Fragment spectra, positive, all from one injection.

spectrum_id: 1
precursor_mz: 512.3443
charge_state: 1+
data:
  69.931: 1.3
  70.065: 48.0  # C4H8N+
  83.062: 1.5
  86.096: 45.9  # C5H12N+
  102.993: 1.5
  143.117: 14.6  # C7H15N2O+
  167.155: 1.4
  171.113: 13.1  # C8H15N2O2+
  183.149: 2.0
  229.155: 100.0  # C11H21N2O3+
  230.158: 2.4
  342.239: 1.8
Call: Ion formula C25H46N5O6+; adduct and structure open. Observed at 3.9 min.

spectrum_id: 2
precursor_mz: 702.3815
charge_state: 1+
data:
  82.948: 4.3
  86.097: 36.5  # C5H12N+
  118.086: 10.9  # C5H12NO2+
  130.065: 6.5  # C9H8N+
  159.091: 9.6  # C10H11N2+
  171.113: 5.5  # C8H15N2O2+
  173.057: 6.4  # C7H5N6+
  178.036: 4.6
  187.087: 6.2  # C11H11N2O+
  188.133: 4.9
  200.143: 4.8  # C14H18N+
  233.113: 10.3  # C9H17N2O5+
  255.149: 32.7  # C16H19N2O+
  255.863: 5.0
  272.175: 100.0  # C16H22N3O+
  286.140: 8.5
  300.171: 32.3  # C17H22N3O2+
  520.789: 6.0
Call: Ion C34H52N7O9+, likely [M+H]+ of C34H51N7O9; structure open. Observed at 4.0 min.

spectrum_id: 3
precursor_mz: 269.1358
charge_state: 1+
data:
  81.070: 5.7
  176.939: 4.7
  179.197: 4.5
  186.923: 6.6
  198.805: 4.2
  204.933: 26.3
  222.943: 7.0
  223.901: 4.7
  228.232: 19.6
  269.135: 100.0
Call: Not annotated. Observed at 4.0 min.

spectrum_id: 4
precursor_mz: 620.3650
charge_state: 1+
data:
  70.065: 1.9
  72.081: 14.5  # C4H10N+
  86.096: 85.7  # C5H12N+
  114.117: 1.7
  120.081: 46.5  # C8H10N+
  131.061: 1.7
  185.165: 3.3
  197.128: 16.7  # C10H17N2O2+
  213.158: 1.8
  215.139: 45.7  # C10H19N2O3+
  219.149: 100.0  # C13H19N2O+
  220.153: 2.5
  243.134: 71.4  # C11H19N2O4+
  244.134: 2.3
  247.144: 73.1  # C14H19N2O2+
  248.147: 4.1
  261.144: 4.0  # C11H21N2O5+
  540.199: 2.2
Call: Ion formula C31H50N5O8+; adduct and structure open. Observed at 4.0 min.

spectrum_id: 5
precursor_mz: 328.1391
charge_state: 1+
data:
  70.065: 3.5
  98.984: 4.6
  153.071: 4.2  # C12H9+
  161.976: 3.0
  169.050: 4.0
  176.070: 5.7  # C10H10NO2+
  200.092: 13.7  # C9H14NO4+
  208.097: 26.4  # C11H14NO3+
  222.899: 13.4
  232.060: 4.0
  233.033: 3.8
  236.092: 100.0  # C12H14NO4+ (C3H8O3 lost)
  239.298: 3.0
  240.910: 19.3
  264.086: 19.9  # C13H14NO5+ (C2H8O2 lost)
  268.119: 21.9  # C13H18NO5+ (C2H4O2 lost)
  296.113: 62.1  # C14H18NO6+ (CH4O lost)
  328.139: 13.5  # C15H22NO7+ precursor
Call: Ion C15H22NO7+, likely [M+H]+ of C15H21NO7; structure open. Observed at 4.1 min.

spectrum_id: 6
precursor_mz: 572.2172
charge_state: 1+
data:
  106.065: 100.0  # C7H8N+
  160.042: 6.9  # C6H10NO2S+
  163.086: 6.7  # C9H11N2O+
  173.071: 2.8
  178.087: 7.3  # C10H12NO2+
  191.082: 9.8  # C10H11N2O2+
  200.038: 6.7  # C8H10NO3S+
  201.066: 10.9
  206.080: 10.3  # C9H10N4O2+•
  217.065: 1.8
  223.108: 11.5  # C11H15N2O3+
  249.090: 2.4
  259.072: 10.9
  279.114: 2.7
  287.085: 3.0
  306.124: 1.8
  333.090: 23.2  # C16H17N2O4S+
  334.093: 1.9
Call: Ion C27H34N5O7S+, likely [M+H]+ of C27H33N5O7S; structure open. Observed at 4.1 min.

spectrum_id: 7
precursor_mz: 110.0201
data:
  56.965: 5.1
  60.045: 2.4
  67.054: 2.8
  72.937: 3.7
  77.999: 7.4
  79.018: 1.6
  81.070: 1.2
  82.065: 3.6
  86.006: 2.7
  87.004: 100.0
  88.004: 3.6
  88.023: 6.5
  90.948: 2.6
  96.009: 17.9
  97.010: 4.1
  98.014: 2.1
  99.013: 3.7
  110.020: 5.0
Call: Unassigned. Observed at 4.1 min.

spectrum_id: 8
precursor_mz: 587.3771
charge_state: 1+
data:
  56.019: 1.9
  137.068: 2.3  # C5H10N2NaO+
  179.090: 22.1  # C6H12N4NaO+
  197.100: 1.9  # C6H14N4NaO2+
  198.102: 1.9  # C12H12N3+
  413.265: 2.3  # C21H37N2O6+
  431.276: 7.3  # C24H40NaO5+
  527.347: 13.7  # C29H48N2NaO5+ (CH4N2O lost)
  528.337: 2.7
  569.369: 10.4  # C30H50N4NaO5+ (H2O lost)
  570.357: 9.5
  587.378: 100.0  # C30H52N4NaO6+ precursor
Call: Ion C30H52N4NaO6+, likely [M+Na]+ of C30H52N4O6; structure open. Likely class: Steroids and steroid derivatives. Observed at 4.3 min.

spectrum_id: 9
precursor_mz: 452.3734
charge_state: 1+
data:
  55.083: 1.4
  58.065: 13.3  # C3H8N+
  67.063: 1.6
  84.081: 2.2
  214.043: 1.5
  301.190: 2.0
  349.289: 7.5  # C26H37+
  380.331: 13.7  # C27H42N+ (H8O4 lost)
  395.273: 2.2
  398.342: 27.7  # C27H44NO+ (3 H2O lost)
  416.352: 49.1  # C27H46NO2+ (2 H2O lost)
  417.356: 7.7
  434.363: 66.4  # C27H48NO3+ (H2O lost)
  435.367: 9.8
  452.373: 100.0  # C27H50NO4+ precursor
Call: Ion formula C27H50NO4+; adduct and structure open. Observed at 4.5 min.

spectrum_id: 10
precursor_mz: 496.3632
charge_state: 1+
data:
  56.087: 2.7
  64.924: 2.6
  76.039: 13.5  # C2H6NO2+
  95.086: 5.4  # C7H11+
  102.055: 31.9  # C4H8NO2+
  104.058: 3.7
  241.193: 4.4
  251.179: 7.5  # C19H23+
  253.195: 7.2  # C19H25+
  314.765: 3.6
  349.289: 37.4  # C26H37+
  350.294: 5.1
  424.320: 41.2  # C28H42NO2+ (H8O4 lost)
  442.331: 100.0  # C28H44NO3+ (3 H2O lost)
  443.335: 15.0
  460.342: 57.3  # C28H46NO4+ (2 H2O lost)
  478.353: 26.8  # C28H48NO5+ (H2O lost)
  496.361: 28.8  # C28H50NO6+ precursor
Call: Ion C28H50NO6+, likely [M+H]+ of C28H49NO6; structure open. Observed at 4.5 min.

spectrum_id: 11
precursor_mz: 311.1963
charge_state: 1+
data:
  56.999: 1.9
  89.928: 1.8
  114.091: 2.7  # C6H12NO+
  138.127: 3.0  # C9H16N+
  182.118: 2.8  # C10H16NO2+
  209.130: 2.8
  223.144: 31.9  # C12H19N2O2+ (C4H8O2 lost)
  232.072: 2.4
  255.169: 2.7
  263.177: 3.1
  281.186: 20.8  # C15H25N2O3+ (CH2O lost)
  288.929: 4.0
  293.186: 40.8  # C16H25N2O3+ (H2O lost)
  311.197: 100.0  # C16H27N2O4+ precursor
Call: Ion C16H27N2O4+, likely [M+H]+ of C16H26N2O4; structure open. Observed at 4.7 min.

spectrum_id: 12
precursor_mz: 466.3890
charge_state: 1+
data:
  109.101: 2.1
  142.159: 1.7
  195.100: 1.7
  214.912: 1.6
  251.179: 2.0
  253.194: 2.9
  286.252: 2.1
  363.305: 6.4  # C27H39+
  381.313: 2.0
  394.346: 60.1  # C28H44N+ (H8O4 lost)
  395.351: 3.4
  412.357: 51.5  # C28H46NO+ (3 H2O lost)
  413.363: 3.4
  430.368: 53.3  # C28H48NO2+ (2 H2O lost)
  431.372: 3.1
  448.378: 66.7  # C28H50NO3+ (H2O lost)
  449.379: 3.2
  466.389: 100.0  # C28H52NO4+ precursor
Call: Ion C28H52NO4+, likely [M+H]+ of C28H51NO4; structure open. Observed at 4.7 min.

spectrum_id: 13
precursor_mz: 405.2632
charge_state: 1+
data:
  169.101: 19.9  # C13H13+
  211.148: 15.6  # C16H19+
  225.128: 3.8
  225.164: 7.2  # C17H21+
  235.147: 3.6
  241.121: 5.0
  243.138: 8.1  # C16H19O2+
  253.159: 3.7
  269.153: 5.1
  283.169: 3.7
  305.226: 5.1  # C23H29+
  315.212: 4.4
  323.236: 12.5  # C23H31O+ (CH6O4 lost)
  333.221: 17.1  # C24H29O+ (H8O4 lost)
  351.232: 100.0  # C24H31O2+ (3 H2O lost)
  352.235: 10.1
  369.242: 22.2  # C24H33O3+ (2 H2O lost)
  387.253: 3.2
Call: Ion C24H37O5+, likely [M+H]+ of C24H36O5; structure open. Observed at 4.8 min.
Chance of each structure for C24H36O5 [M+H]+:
0.08 7beta-hydroxy-3,12-dioxo-5beta-cholan-24-oate, CC(CCC(=O)O)C1CCC2C3C(O)CC4CC(=O)CCC4(C)C3CC(=O)C12C
0.08 CC(CCC(=O)O)C1CC(=O)C2=C3CCC4CC(O)CCC4(C)C3CC(O)C21C
0.84 not listed

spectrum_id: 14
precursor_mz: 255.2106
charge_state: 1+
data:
  81.070: 5.3  # C6H9+
  84.960: 3.0
  105.070: 3.8  # C8H9+
  107.085: 5.6  # C8H11+
  121.101: 4.8  # C9H13+
  145.101: 15.4  # C11H13+
  146.961: 4.7
  147.117: 7.6  # C11H15+
  159.117: 13.7  # C12H15+ (C7H12 lost)
  161.133: 4.6  # C12H17+ (C7H10 lost)
  173.132: 13.5  # C13H17+ (C6H10 lost)
  204.933: 5.4
  213.162: 3.4
  214.216: 4.3
  232.928: 6.9
  250.939: 6.0
  255.210: 100.0  # C19H27+ precursor
Call: Ion formula C19H27+; adduct and structure open. Observed at 5.0 min.
Chance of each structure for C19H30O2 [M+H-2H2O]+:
0.07 CC12C=CCC1C1C(O)CC3CC(O)CCC3(C)C1CC2
0.05 CC12C=CC3C(CCC4CC(O)CCC43C)C1CCC2O
0.03 Cetadiol, CC12CCC3C(CC=C4CC(O)CCC43C)C1CC(O)C2
0.85 not listed

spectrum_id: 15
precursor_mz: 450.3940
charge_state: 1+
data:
  59.071: 2.7
  66.077: 2.0
  110.022: 2.2
  210.002: 2.6
  257.268: 2.9
  396.362: 40.7  # C28H46N+ (3 H2O lost)
  397.366: 4.7
  414.373: 50.5  # C28H48NO+ (2 H2O lost)
  419.226: 10.9
  420.229: 3.7
  432.383: 37.2  # C28H50NO2+ (H2O lost)
  450.394: 100.0  # C28H52NO3+ precursor
Call: Ion C28H52NO3+, likely [M+H]+ of C28H51NO3; structure open. Likely class: Steroids and steroid derivatives. Observed at 5.1 min.

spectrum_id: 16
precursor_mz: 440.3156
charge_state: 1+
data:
  103.894: 1.9
  115.948: 2.4
  232.922: 2.4
  422.305: 53.4  # C28H40NO2+ (H2O lost)
  423.308: 7.8
  440.315: 100.0  # C28H42NO3+ precursor
Call: Ion formula C28H42NO3+; adduct and structure open. Observed at 5.2 min.

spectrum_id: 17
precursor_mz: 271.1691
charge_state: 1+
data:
  95.085: 5.8  # C7H11+
  101.060: 7.0  # C5H9O2+
  123.080: 9.4  # C8H11O+
  143.086: 66.2  # C11H11+
  145.101: 3.4
  157.101: 7.5  # C12H13+
  169.101: 5.7  # C13H13+
  170.109: 12.5  # C13H14+•
  171.117: 13.3  # C13H15+
  193.101: 10.1  # C15H13+ (C3H10O2 lost)
  209.132: 11.2  # C16H17+ (C2H6O2 lost)
  211.148: 7.1  # C16H19+ (C2H4O2 lost)
  225.164: 7.7  # C17H21+ (CH2O2 lost)
  235.148: 100.0  # C18H19+ (2 H2O lost)
  236.152: 3.2
  240.232: 3.4
  253.159: 27.8  # C18H21O+ (H2O lost)
  271.170: 16.8  # C18H23O2+ precursor
Call: Ion formula C18H23O2+; adduct and structure open. Observed at 5.2 min.

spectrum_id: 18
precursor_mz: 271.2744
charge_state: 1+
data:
  90.055: 2.1
  207.972: 3.1
  224.936: 3.3
  240.232: 100.0  # C15H30NO+ (CH5N lost)
  241.235: 7.1
  254.248: 12.5  # C16H32NO+ (NH3 lost)
  271.275: 16.7  # C16H35N2O+ precursor
Call: Ion C16H35N2O+, likely [M+H]+ of C16H34N2O; structure open. Observed at 5.3 min.
Chance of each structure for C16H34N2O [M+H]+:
0.30 N-[3-(methylamino)propyl]dodecanamide, CCCCCCCCCCCC(=O)NCCCNC
0.07 N-(3-aminopropyl)-N-methyldodecanamide, CCCCCCCCCCCC(=O)N(C)CCCN
0.63 not listed

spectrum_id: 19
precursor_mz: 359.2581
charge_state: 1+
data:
  121.101: 7.8  # C9H13+
  133.102: 10.7  # C10H13+
  145.101: 21.2  # C11H13+
  147.117: 9.9  # C11H15+
  161.133: 7.9  # C12H17+
  185.132: 14.4  # C14H17+
  199.148: 17.9  # C15H19+
  209.133: 8.9
  213.163: 12.1  # C16H21+
  227.143: 9.7  # C16H19O+
  227.179: 8.6  # C17H23+
  245.153: 12.8  # C16H21O2+
  247.168: 7.5
  305.226: 10.6  # C23H29+ (3 H2O lost)
  323.236: 9.9  # C23H31O+ (2 H2O lost)
  341.247: 100.0  # C23H33O2+ (H2O lost)
  342.251: 15.4
  359.257: 8.2  # C23H35O3+ precursor
Call: Ion formula C23H35O3+; adduct and structure open. Observed at 5.4 min.

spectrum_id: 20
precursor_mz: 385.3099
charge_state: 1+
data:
  95.085: 29.0  # C7H11+
  121.101: 17.5  # C9H13+
  129.091: 24.5  # C7H13O2+
  135.117: 24.4  # C10H15+
  145.101: 22.3  # C11H13+
  147.117: 25.2  # C11H15+
  149.133: 17.8  # C11H17+
  159.117: 22.2  # C12H15+
  161.132: 23.4  # C12H17+
  173.133: 18.1  # C13H17+
  213.163: 27.0  # C16H21+
  215.179: 30.2  # C16H23+
  227.180: 25.4  # C17H23+
  241.195: 24.6  # C18H25+
  253.195: 32.7  # C19H25+
  349.289: 21.9
  367.299: 25.4  # C26H39O+ (H2O lost)
  385.310: 100.0  # C26H41O2+ precursor
Call: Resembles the [M+H-2H2O]+ spectrum of Lithocholic acid (CC(CCC(=O)O)C1CCC2C3CCC4CC(O)CCC4(C)C3CCC12C, m/z 341.2839); the precursor differs by +C2H4O. Ion formula C26H41O2+. The formula is firmer than the structure. Observed at 5.5 min.

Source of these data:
Organism listed for the study: Mammalia
Instrument: Q Exactive
Sample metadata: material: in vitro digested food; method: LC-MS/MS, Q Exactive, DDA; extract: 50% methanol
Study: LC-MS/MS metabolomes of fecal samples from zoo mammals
Tags: Feces
